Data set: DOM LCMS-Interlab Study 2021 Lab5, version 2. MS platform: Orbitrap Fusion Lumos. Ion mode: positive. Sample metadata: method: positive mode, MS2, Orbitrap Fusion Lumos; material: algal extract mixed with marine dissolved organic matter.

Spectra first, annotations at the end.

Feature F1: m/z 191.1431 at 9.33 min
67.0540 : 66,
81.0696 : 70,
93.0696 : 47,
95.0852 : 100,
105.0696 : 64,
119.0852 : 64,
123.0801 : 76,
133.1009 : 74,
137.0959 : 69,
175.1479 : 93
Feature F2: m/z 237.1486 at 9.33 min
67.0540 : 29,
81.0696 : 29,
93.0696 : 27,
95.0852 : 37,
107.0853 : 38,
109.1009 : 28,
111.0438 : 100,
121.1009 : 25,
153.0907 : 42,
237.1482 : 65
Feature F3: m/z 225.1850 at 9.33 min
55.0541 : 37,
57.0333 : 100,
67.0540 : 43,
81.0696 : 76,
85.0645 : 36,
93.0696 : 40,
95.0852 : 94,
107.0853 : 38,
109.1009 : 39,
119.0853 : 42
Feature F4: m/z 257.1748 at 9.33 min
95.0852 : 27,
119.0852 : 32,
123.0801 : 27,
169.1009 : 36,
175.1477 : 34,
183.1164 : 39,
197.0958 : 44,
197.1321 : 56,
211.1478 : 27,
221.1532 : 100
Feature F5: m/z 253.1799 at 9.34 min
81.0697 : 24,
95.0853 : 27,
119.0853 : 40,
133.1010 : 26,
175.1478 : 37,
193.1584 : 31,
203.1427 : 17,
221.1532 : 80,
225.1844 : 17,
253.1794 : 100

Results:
F1 (191.1431): Composition C13H19O+; not identified further.
F2 (237.1486): Composition C14H21O3+; not identified further.
F3 (225.1850): Composition C14H25O2+; not identified further.
F4 (257.1748): Composition C14H25O4+; not identified further. Confidence 0.99.
F5 (253.1799): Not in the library, but it fragments like Methyl jasmonate (CCC=CCC1C(=O)CCC1CC(=O)OC) offset by +28.0313 = +C2H4. (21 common, 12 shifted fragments) So [M+H]+ of C15H24O3. Treat the relationship as a lead only.
